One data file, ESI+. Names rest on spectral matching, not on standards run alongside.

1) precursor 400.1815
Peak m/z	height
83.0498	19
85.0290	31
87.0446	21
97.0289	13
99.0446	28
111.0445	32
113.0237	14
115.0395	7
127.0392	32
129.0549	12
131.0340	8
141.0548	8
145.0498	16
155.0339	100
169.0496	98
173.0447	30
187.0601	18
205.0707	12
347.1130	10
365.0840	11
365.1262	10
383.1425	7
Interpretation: C15H30NO11+; most likely C15H26O11 as [M+NH4]+. No structure assigned. Likely class: Organooxygen compounds. Elutes at 115 s.
Peak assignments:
- 83.0498 = C5H7O+
- 85.0290 = C4H5O2+
- 87.0446 = C4H7O2+
- 97.0289 = C5H5O2+
- 99.0446 = C5H7O2+
- 111.0445 = C6H7O2+
- 113.0237 = C5H5O3+
- 115.0395 = C5H7O3+
- 127.0392 = C6H7O3+
- 129.0549 = C6H9O3+
- 131.0340 = C5H7O4+
- 141.0548 = C7H9O3+
- 145.0498 = C6H9O4+
- 155.0339 = C7H7O4+
- 169.0496 = C8H9O4+
- 173.0447 = C7H9O5+
- 187.0601 = C8H11O5+
- 205.0707 = C8H13O6+

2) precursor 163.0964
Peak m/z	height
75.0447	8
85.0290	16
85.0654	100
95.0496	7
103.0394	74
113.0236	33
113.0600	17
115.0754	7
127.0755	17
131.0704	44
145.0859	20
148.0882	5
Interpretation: The ion is C7H15O4+. Elutes at 117 s.
Peak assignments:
- 75.0447 = C3H7O2+
- 85.0290 = C4H5O2+
- 85.0654 = C5H9O+
- 95.0496 = C6H7O+
- 103.0394 = C4H7O3+
- 113.0600 = C6H9O2+
- 115.0754 = C6H11O2+
- 127.0755 = C7H11O2+
- 131.0704 = C6H11O3+
- 145.0859 = C7H13O3+

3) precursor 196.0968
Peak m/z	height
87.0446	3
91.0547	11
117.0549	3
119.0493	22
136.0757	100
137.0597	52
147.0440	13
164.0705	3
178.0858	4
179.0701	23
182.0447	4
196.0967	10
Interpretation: [M+H]+, C10H13NO3, COC(=O)C(N)Cc1ccc(O)cc1, Tyrosine methyl ester [level 2]. Compound class: Organic acids and derivatives / Carboxylic acids and derivatives. Elutes at 124 s.
Peak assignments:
- 91.0547 = C7H7+ benzyl/tropylium
- 117.0549 = C5H9O3+
- 119.0493 = C8H7O+
- 136.0757 = C8H10NO+ tyrosine immonium
- 137.0597 = C8H9O2+
- 147.0440 = C9H7O2+
- 179.0701 = C10H11O3+
- 196.0967 = C10H14NO3+ (precursor)

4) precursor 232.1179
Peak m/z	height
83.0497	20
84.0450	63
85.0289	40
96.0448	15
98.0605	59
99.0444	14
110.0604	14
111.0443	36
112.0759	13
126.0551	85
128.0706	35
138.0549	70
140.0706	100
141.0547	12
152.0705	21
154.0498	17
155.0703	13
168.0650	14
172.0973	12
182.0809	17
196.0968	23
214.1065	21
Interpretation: The ion is C10H18NO5+. Elutes at 127 s.
Peak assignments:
- 83.0497 = C5H7O+
- 84.0450 = C4H6NO+
- 85.0289 = C4H5O2+
- 96.0448 = C5H6NO+
- 98.0605 = C5H8NO+
- 99.0444 = C5H7O2+
- 110.0604 = C6H8NO+
- 111.0443 = C6H7O2+
- 112.0759 = C6H10NO+
- 126.0551 = C6H8NO2+
- 128.0706 = C6H10NO2+
- 138.0549 = C7H8NO2+
- 140.0706 = C7H10NO2+
- 141.0547 = C7H9O3+
- 152.0705 = C8H10NO2+
- 154.0498 = C7H8NO3+
- 155.0703 = C8H11O3+
- 168.0650 = C8H10NO3+
- 172.0973 = C8H14NO3+
- 182.0809 = C9H12NO3+
- 196.0968 = C10H14NO3+

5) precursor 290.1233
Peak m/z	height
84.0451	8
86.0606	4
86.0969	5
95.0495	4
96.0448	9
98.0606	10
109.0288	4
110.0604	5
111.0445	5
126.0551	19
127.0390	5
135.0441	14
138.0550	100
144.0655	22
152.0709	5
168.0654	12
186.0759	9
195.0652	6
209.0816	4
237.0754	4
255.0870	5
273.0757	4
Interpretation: The ion is C12H20NO7+. Likely class: Organooxygen compounds. Elutes at 123 s.
Peak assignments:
- 84.0451 = C4H6NO+
- 86.0606 = C4H8NO+
- 86.0969 = C5H12N+
- 96.0448 = C5H6NO+
- 98.0606 = C5H8NO+
- 110.0604 = C6H8NO+
- 111.0445 = C6H7O2+
- 126.0551 = C6H8NO2+
- 127.0390 = C6H7O3+
- 135.0441 = C8H7O2+
- 138.0550 = C7H8NO2+
- 144.0655 = C6H10NO3+
- 152.0709 = C8H10NO2+
- 168.0654 = C8H10NO3+
- 186.0759 = C8H12NO4+
- 195.0652 = C10H11O4+
- 255.0870 = C12H15O6+
Structure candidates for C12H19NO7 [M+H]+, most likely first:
- 0.13 C=C(C)C(=O)OC1OC(CO)C(O)C(O)C1NC(C)=O
- 0.04 CC(=O)N(C(=O)C1CC1)C1C(O)OC(CO)C(O)C1O (in silico)
- 0.03 C=C(C)C(=O)OCC1OC(O)C(NC(C)=O)C(O)C1O
- 0.80 none of these

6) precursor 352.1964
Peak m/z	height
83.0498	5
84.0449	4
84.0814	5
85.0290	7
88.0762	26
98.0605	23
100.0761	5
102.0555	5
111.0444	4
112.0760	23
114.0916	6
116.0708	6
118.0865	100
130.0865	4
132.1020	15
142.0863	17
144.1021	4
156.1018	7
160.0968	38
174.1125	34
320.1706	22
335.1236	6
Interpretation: C15H30NO8+; most likely C15H29NO8 as [M+H]+. No structure assigned. Likely class: Organooxygen compounds. Elutes at 129 s.
Peak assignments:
- 83.0498 = C5H7O+
- 84.0449 = C4H6NO+
- 84.0814 = C5H10N+
- 85.0290 = C4H5O2+
- 88.0762 = C4H10NO+
- 98.0605 = C5H8NO+
- 100.0761 = C5H10NO+
- 102.0555 = C4H8NO2+
- 111.0444 = C6H7O2+
- 112.0760 = C6H10NO+
- 114.0916 = C6H12NO+
- 116.0708 = C5H10NO2+
- 118.0865 = C5H12NO2+
- 130.0865 = C6H12NO2+
- 132.1020 = C6H14NO2+
- 142.0863 = C7H12NO2+
- 144.1021 = C7H14NO2+
- 156.1018 = C8H14NO2+
- 160.0968 = C7H14NO3+
- 174.1125 = C8H16NO3+
- 320.1706 = C14H26NO7+

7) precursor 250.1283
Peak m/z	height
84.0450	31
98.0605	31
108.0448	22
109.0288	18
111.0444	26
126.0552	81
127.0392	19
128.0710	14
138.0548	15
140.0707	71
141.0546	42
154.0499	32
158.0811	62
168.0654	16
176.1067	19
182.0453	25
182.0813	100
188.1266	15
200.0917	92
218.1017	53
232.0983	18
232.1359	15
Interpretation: C10H20NO6+; most likely C10H19NO6 as [M+H]+. No structure assigned. Likely class: Organooxygen compounds. Elutes at 106 s.
Peak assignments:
- 84.0450 = C4H6NO+
- 98.0605 = C5H8NO+
- 108.0448 = C6H6NO+
- 109.0288 = C6H5O2+
- 111.0444 = C6H7O2+
- 126.0552 = C6H8NO2+
- 127.0392 = C6H7O3+
- 128.0710 = C6H10NO2+
- 138.0548 = C7H8NO2+
- 140.0707 = C7H10NO2+
- 141.0546 = C7H9O3+
- 154.0499 = C7H8NO3+
- 158.0811 = C7H12NO3+
- 168.0654 = C8H10NO3+
- 182.0813 = C9H12NO3+
- 200.0917 = C9H14NO4+

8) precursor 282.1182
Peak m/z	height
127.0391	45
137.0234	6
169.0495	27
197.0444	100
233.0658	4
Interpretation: The ion is C10H20NO8+. Elutes at 131 s.
Peak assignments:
- 127.0391 = C6H7O3+
- 137.0234 = C7H5O3+
- 169.0495 = C8H9O4+
- 197.0444 = C9H9O5+
- 233.0658 = C9H13O7+

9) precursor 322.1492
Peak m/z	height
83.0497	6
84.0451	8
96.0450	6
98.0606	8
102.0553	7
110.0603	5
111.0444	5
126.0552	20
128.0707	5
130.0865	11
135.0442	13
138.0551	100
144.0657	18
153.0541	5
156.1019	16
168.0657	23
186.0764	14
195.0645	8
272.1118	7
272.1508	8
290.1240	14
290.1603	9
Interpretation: C13H24NO8+; most likely C13H23NO8 as [M+H]+. No structure assigned. Likely class: Organooxygen compounds. Elutes at 116 s.
Peak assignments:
- 83.0497 = C5H7O+
- 84.0451 = C4H6NO+
- 96.0450 = C5H6NO+
- 98.0606 = C5H8NO+
- 102.0553 = C4H8NO2+
- 110.0603 = C6H8NO+
- 111.0444 = C6H7O2+
- 126.0552 = C6H8NO2+
- 128.0707 = C6H10NO2+
- 130.0865 = C6H12NO2+
- 135.0442 = C8H7O2+
- 138.0551 = C7H8NO2+
- 144.0657 = C6H10NO3+
- 153.0541 = C8H9O3+
- 156.1019 = C8H14NO2+
- 168.0657 = C8H10NO3+
- 186.0764 = C8H12NO4+
- 290.1240 = C12H20NO7+

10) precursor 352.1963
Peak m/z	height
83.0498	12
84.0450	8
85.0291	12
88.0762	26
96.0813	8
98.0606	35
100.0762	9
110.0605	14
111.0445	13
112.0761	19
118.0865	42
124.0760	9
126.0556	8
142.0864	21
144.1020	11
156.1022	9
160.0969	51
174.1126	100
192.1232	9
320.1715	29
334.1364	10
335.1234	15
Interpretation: C15H30NO8+; most likely C15H29NO8 as [M+H]+. No structure assigned. Likely class: Organooxygen compounds. Elutes at 106 s.
Peak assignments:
- 83.0498 = C5H7O+
- 84.0450 = C4H6NO+
- 85.0291 = C4H5O2+
- 88.0762 = C4H10NO+
- 96.0813 = C6H10N+
- 98.0606 = C5H8NO+
- 100.0762 = C5H10NO+
- 110.0605 = C6H8NO+
- 111.0445 = C6H7O2+
- 112.0761 = C6H10NO+
- 118.0865 = C5H12NO2+
- 124.0760 = C7H10NO+
- 126.0556 = C6H8NO2+
- 142.0864 = C7H12NO2+
- 144.1020 = C7H14NO2+
- 156.1022 = C8H14NO2+
- 160.0969 = C7H14NO3+
- 174.1126 = C8H16NO3+
- 192.1232 = C8H18NO4+
- 320.1715 = C14H26NO7+

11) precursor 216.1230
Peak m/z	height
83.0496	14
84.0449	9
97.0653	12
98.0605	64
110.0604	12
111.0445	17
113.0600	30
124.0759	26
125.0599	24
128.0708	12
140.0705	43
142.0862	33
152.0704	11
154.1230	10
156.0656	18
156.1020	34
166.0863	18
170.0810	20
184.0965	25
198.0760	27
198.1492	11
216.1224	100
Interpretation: The ion is C10H18NO4+. Elutes at 126 s.
Peak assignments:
- 83.0496 = C5H7O+
- 84.0449 = C4H6NO+
- 97.0653 = C6H9O+
- 98.0605 = C5H8NO+
- 110.0604 = C6H8NO+
- 111.0445 = C6H7O2+
- 113.0600 = C6H9O2+
- 124.0759 = C7H10NO+
- 125.0599 = C7H9O2+
- 128.0708 = C6H10NO2+
- 140.0705 = C7H10NO2+
- 142.0862 = C7H12NO2+
- 152.0704 = C8H10NO2+
- 154.1230 = C9H16NO+
- 156.0656 = C7H10NO3+
- 156.1020 = C8H14NO2+
- 166.0863 = C9H12NO2+
- 170.0810 = C8H12NO3+
- 184.0965 = C9H14NO3+
- 216.1224 = C10H18NO4+ (precursor)

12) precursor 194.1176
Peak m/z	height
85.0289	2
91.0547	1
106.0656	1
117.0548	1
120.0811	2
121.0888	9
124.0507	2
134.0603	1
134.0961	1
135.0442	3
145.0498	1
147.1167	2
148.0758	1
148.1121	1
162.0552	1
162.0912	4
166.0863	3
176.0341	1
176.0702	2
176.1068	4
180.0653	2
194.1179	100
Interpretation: The ion is C11H16NO2+. Elutes at 116 s.
Peak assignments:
- 85.0289 = C4H5O2+
- 91.0547 = C7H7+
- 106.0656 = C7H8N+
- 120.0811 = C8H10N+
- 121.0888 = C8H11N+•
- 134.0603 = C8H8NO+
- 134.0961 = C9H12N+
- 135.0442 = C8H7O2+
- 148.0758 = C9H10NO+
- 148.1121 = C10H14N+
- 162.0912 = C10H12NO+
- 166.0863 = C9H12NO2+
- 176.1068 = C11H14NO+
- 194.1179 = C11H16NO2+ (precursor)

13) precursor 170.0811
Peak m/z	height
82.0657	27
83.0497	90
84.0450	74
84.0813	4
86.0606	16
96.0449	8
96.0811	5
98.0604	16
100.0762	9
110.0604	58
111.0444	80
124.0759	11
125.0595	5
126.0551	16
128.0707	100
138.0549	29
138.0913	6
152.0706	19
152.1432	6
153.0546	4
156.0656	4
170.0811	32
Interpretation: The ion is C8H12NO3+. Elutes at 101 s.
Peak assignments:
- 82.0657 = C5H8N+
- 83.0497 = C5H7O+
- 84.0450 = C4H6NO+
- 84.0813 = C5H10N+
- 86.0606 = C4H8NO+
- 96.0449 = C5H6NO+
- 96.0811 = C6H10N+
- 98.0604 = C5H8NO+
- 100.0762 = C5H10NO+
- 110.0604 = C6H8NO+
- 111.0444 = C6H7O2+
- 124.0759 = C7H10NO+
- 125.0595 = C7H9O2+
- 126.0551 = C6H8NO2+
- 128.0707 = C6H10NO2+
- 138.0549 = C7H8NO2+
- 152.0706 = C8H10NO2+
- 156.0656 = C7H10NO3+
- 170.0811 = C8H12NO3+ (precursor)

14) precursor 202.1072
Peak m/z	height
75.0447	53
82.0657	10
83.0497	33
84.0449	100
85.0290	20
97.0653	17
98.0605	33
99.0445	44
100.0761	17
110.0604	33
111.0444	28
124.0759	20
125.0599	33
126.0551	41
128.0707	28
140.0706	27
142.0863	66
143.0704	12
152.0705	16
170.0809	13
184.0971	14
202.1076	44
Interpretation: The ion is C9H16NO4+. Possibly formed in the source. Elutes at 101 s.
Peak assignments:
- 75.0447 = C3H7O2+
- 82.0657 = C5H8N+
- 83.0497 = C5H7O+
- 84.0449 = C4H6NO+
- 85.0290 = C4H5O2+
- 97.0653 = C6H9O+
- 98.0605 = C5H8NO+
- 99.0445 = C5H7O2+
- 100.0761 = C5H10NO+
- 110.0604 = C6H8NO+
- 111.0444 = C6H7O2+
- 124.0759 = C7H10NO+
- 125.0599 = C7H9O2+
- 126.0551 = C6H8NO2+
- 128.0707 = C6H10NO2+
- 140.0706 = C7H10NO2+
- 142.0863 = C7H12NO2+
- 143.0704 = C7H11O3+
- 152.0705 = C8H10NO2+
- 170.0809 = C8H12NO3+
- 184.0971 = C9H14NO3+
- 202.1076 = C9H16NO4+ (precursor)

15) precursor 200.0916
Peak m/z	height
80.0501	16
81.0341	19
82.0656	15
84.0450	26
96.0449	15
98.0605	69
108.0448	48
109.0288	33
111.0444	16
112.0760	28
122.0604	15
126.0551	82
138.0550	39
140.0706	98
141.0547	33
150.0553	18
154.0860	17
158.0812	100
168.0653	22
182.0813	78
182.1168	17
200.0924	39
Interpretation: The ion is C9H14NO4+. Elutes at 102 s.
Peak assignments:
- 80.0501 = C5H6N+
- 81.0341 = C5H5O+
- 82.0656 = C5H8N+
- 84.0450 = C4H6NO+
- 96.0449 = C5H6NO+
- 98.0605 = C5H8NO+
- 108.0448 = C6H6NO+
- 109.0288 = C6H5O2+
- 111.0444 = C6H7O2+
- 112.0760 = C6H10NO+
- 122.0604 = C7H8NO+
- 126.0551 = C6H8NO2+
- 138.0550 = C7H8NO2+
- 140.0706 = C7H10NO2+
- 141.0547 = C7H9O3+
- 150.0553 = C8H8NO2+
- 154.0860 = C8H12NO2+
- 158.0812 = C7H12NO3+
- 168.0653 = C8H10NO3+
- 182.0813 = C9H12NO3+
- 200.0924 = C9H14NO4+ (precursor)

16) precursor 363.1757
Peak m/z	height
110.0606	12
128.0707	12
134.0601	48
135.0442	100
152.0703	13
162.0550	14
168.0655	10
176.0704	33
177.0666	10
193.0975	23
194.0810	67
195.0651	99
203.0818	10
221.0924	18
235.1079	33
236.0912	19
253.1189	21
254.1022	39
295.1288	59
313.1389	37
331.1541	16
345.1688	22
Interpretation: C15H27N2O8+; most likely C15H26N2O8 as [M+H]+. No structure assigned. Likely class: Organooxygen compounds. Elutes at 125 s.
Peak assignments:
- 110.0606 = C6H8NO+
- 128.0707 = C6H10NO2+
- 134.0601 = C8H8NO+
- 135.0442 = C8H7O2+
- 152.0703 = C8H10NO2+
- 162.0550 = C9H8NO2+
- 168.0655 = C8H10NO3+
- 176.0704 = C10H10NO2+
- 177.0666 = C9H9N2O2+
- 193.0975 = C10H13N2O2+
- 194.0810 = C10H12NO3+
- 195.0651 = C10H11O4+
- 235.1079 = C12H15N2O3+
- 253.1189 = C12H17N2O4+
- 254.1022 = C12H16NO5+
- 295.1288 = C14H19N2O5+
Structure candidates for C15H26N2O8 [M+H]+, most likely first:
- 0.14 COC(=O)C1(OC)CC(O)C(NC(C)=O)C(C(NC(C)=O)C(C)O)O1 (in silico)
- 0.86 none of these

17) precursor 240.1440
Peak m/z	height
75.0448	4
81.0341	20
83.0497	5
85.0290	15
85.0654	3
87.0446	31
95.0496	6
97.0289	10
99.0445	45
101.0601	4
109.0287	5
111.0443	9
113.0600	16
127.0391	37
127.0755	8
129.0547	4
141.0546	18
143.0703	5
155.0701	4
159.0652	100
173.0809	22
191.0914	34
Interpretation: C9H22NO6+; most likely C9H18O6 as [M+NH4]+. No structure assigned. Elutes at 111 s.
Peak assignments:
- 81.0341 = C5H5O+
- 83.0497 = C5H7O+
- 85.0290 = C4H5O2+
- 87.0446 = C4H7O2+
- 95.0496 = C6H7O+
- 97.0289 = C5H5O2+
- 99.0445 = C5H7O2+
- 101.0601 = C5H9O2+
- 109.0287 = C6H5O2+
- 111.0443 = C6H7O2+
- 113.0600 = C6H9O2+
- 127.0391 = C6H7O3+
- 127.0755 = C7H11O2+
- 141.0546 = C7H9O3+
- 143.0703 = C7H11O3+
- 155.0701 = C8H11O3+
- 159.0652 = C7H11O4+
- 173.0809 = C8H13O4+
- 191.0914 = C8H15O5+

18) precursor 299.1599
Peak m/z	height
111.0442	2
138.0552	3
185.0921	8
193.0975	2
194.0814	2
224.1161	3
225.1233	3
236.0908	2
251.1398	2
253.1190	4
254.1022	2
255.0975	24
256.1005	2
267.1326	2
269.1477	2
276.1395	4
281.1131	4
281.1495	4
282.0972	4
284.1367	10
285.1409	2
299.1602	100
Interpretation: C14H23N2O5+; most likely C14H22N2O5 as [M+H]+. No structure assigned. Elutes at 130 s.
Peak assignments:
- 111.0442 = C6H7O2+
- 138.0552 = C7H8NO2+
- 185.0921 = C8H13N2O3+
- 193.0975 = C10H13N2O2+
- 194.0814 = C10H12NO3+
- 224.1161 = C11H16N2O3+•
- 225.1233 = C11H17N2O3+
- 251.1398 = C13H19N2O3+
- 253.1190 = C12H17N2O4+
- 254.1022 = C12H16NO5+
- 255.0975 = C11H15N2O5+
- 281.1495 = C14H21N2O4+
- 284.1367 = C13H20N2O5+•
- 299.1602 = C14H23N2O5+ (precursor)

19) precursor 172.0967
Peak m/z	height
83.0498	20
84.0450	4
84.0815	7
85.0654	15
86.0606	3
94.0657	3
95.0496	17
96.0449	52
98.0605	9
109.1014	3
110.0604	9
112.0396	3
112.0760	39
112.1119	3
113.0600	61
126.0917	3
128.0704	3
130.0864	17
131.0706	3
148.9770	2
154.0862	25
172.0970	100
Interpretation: The ion is C8H14NO3+. Elutes at 119 s.
Peak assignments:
- 83.0498 = C5H7O+
- 84.0450 = C4H6NO+
- 84.0815 = C5H10N+
- 85.0654 = C5H9O+
- 86.0606 = C4H8NO+
- 94.0657 = C6H8N+
- 95.0496 = C6H7O+
- 96.0449 = C5H6NO+
- 98.0605 = C5H8NO+
- 110.0604 = C6H8NO+
- 112.0396 = C5H6NO2+
- 112.0760 = C6H10NO+
- 113.0600 = C6H9O2+
- 126.0917 = C7H12NO+
- 128.0704 = C6H10NO2+
- 130.0864 = C6H12NO2+
- 131.0706 = C6H11O3+
- 154.0862 = C8H12NO2+
- 172.0970 = C8H14NO3+ (precursor)

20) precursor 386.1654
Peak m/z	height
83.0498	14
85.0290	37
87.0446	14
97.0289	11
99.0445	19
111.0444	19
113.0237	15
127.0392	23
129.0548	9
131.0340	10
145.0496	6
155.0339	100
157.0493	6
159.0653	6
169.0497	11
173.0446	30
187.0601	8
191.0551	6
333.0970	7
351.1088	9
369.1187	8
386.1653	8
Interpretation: C14H28NO11+; most likely C14H24O11 as [M+NH4]+. No structure assigned. Likely class: Organooxygen compounds. Elutes at 127 s.
Peak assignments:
- 83.0498 = C5H7O+
- 85.0290 = C4H5O2+
- 87.0446 = C4H7O2+
- 97.0289 = C5H5O2+
- 99.0445 = C5H7O2+
- 111.0444 = C6H7O2+
- 113.0237 = C5H5O3+
- 127.0392 = C6H7O3+
- 129.0548 = C6H9O3+
- 131.0340 = C5H7O4+
- 145.0496 = C6H9O4+
- 155.0339 = C7H7O4+
- 157.0493 = C7H9O4+
- 159.0653 = C7H11O4+
- 169.0497 = C8H9O4+
- 173.0446 = C7H9O5+
- 187.0601 = C8H11O5+
- 191.0551 = C7H11O6+
- 386.1653 = C14H28NO11+ (precursor)

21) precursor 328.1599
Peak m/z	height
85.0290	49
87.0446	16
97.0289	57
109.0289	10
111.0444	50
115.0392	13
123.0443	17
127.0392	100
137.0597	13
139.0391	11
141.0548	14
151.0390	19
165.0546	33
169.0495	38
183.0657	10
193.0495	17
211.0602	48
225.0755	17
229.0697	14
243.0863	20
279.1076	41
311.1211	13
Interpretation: C12H26NO9+; most likely C12H22O9 as [M+NH4]+. No structure assigned. Likely class: Organooxygen compounds. Elutes at 122 s.
Peak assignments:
- 85.0290 = C4H5O2+
- 87.0446 = C4H7O2+
- 97.0289 = C5H5O2+
- 109.0289 = C6H5O2+
- 111.0444 = C6H7O2+
- 115.0392 = C5H7O3+
- 123.0443 = C7H7O2+
- 127.0392 = C6H7O3+
- 137.0597 = C8H9O2+
- 139.0391 = C7H7O3+
- 141.0548 = C7H9O3+
- 151.0390 = C8H7O3+
- 165.0546 = C9H9O3+
- 169.0495 = C8H9O4+
- 183.0657 = C9H11O4+
- 211.0602 = C10H11O5+
- 225.0755 = C11H13O5+
- 243.0863 = C11H15O6+
- 279.1076 = C11H19O8+

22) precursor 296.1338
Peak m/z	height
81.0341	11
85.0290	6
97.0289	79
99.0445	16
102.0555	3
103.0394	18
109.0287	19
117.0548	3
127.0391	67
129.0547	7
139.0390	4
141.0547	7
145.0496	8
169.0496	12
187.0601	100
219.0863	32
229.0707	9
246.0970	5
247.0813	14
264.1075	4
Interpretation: C11H22NO8+; most likely C11H18O8 as [M+NH4]+. No structure assigned. Elutes at 129 s.
Peak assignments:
- 81.0341 = C5H5O+
- 85.0290 = C4H5O2+
- 97.0289 = C5H5O2+
- 99.0445 = C5H7O2+
- 103.0394 = C4H7O3+
- 109.0287 = C6H5O2+
- 127.0391 = C6H7O3+
- 129.0547 = C6H9O3+
- 141.0547 = C7H9O3+
- 145.0496 = C6H9O4+
- 169.0496 = C8H9O4+
- 187.0601 = C8H11O5+
- 219.0863 = C9H15O6+
- 229.0707 = C10H13O6+
- 246.0970 = C10H16NO6+
- 247.0813 = C10H15O7+

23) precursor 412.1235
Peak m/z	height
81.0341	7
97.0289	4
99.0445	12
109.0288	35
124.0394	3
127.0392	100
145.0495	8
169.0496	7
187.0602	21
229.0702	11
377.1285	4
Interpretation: The ion is C18H22NO10+. Elutes at 128 s.
Peak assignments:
- 81.0341 = C5H5O+
- 97.0289 = C5H5O2+
- 99.0445 = C5H7O2+
- 109.0288 = C6H5O2+
- 127.0392 = C6H7O3+
- 145.0495 = C6H9O4+
- 169.0496 = C8H9O4+
- 187.0602 = C8H11O5+

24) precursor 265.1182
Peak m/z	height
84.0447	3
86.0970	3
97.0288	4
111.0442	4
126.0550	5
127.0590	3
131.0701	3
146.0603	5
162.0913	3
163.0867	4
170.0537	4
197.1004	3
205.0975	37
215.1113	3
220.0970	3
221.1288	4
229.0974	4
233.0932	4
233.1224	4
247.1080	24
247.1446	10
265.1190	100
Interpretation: The ion is C13H17N2O4+. Elutes at 113 s.
Peak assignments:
- 84.0447 = C4H6NO+
- 86.0970 = C5H12N+
- 97.0288 = C5H5O2+
- 111.0442 = C6H7O2+
- 126.0550 = C6H8NO2+
- 131.0701 = C6H11O3+
- 146.0603 = C9H8NO+
- 162.0913 = C10H12NO+
- 163.0867 = C9H11N2O+
- 205.0975 = C11H13N2O2+
- 220.0970 = C12H14NO3+
- 221.1288 = C12H17N2O2+
- 229.0974 = C13H13N2O2+
- 233.0932 = C12H13N2O3+
- 247.1080 = C13H15N2O3+
- 265.1190 = C13H17N2O4+ (precursor)

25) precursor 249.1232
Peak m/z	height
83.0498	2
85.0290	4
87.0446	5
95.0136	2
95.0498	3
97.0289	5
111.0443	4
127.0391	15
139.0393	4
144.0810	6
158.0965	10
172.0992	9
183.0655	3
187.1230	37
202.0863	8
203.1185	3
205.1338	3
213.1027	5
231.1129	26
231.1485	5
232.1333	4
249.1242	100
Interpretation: C13H17N2O3+; most likely C13H16N2O3 as [M+H]+. No structure assigned. Elutes at 114 s.
Peak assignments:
- 83.0498 = C5H7O+
- 85.0290 = C4H5O2+
- 87.0446 = C4H7O2+
- 95.0136 = C5H3O2+
- 95.0498 = C6H7O+
- 97.0289 = C5H5O2+
- 111.0443 = C6H7O2+
- 127.0391 = C6H7O3+
- 139.0393 = C7H7O3+
- 144.0810 = C10H10N+
- 158.0965 = C11H12N+
- 172.0992 = C11H12N2+•
- 187.1230 = C12H15N2+
- 202.0863 = C12H12NO2+
- 203.1185 = C12H15N2O+
- 205.1338 = C12H17N2O+
- 213.1027 = C13H13N2O+
- 231.1129 = C13H15N2O2+
- 249.1242 = C13H17N2O3+ (precursor)

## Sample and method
Source given for the study: environmental samples
Acquired on: Q Exactive
Extract: solid-phase extraction, PPL cartridge
Setting: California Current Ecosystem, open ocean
Material: seawater dissolved organic matter
Data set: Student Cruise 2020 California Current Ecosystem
Tags: DOM, Ocean, CCE
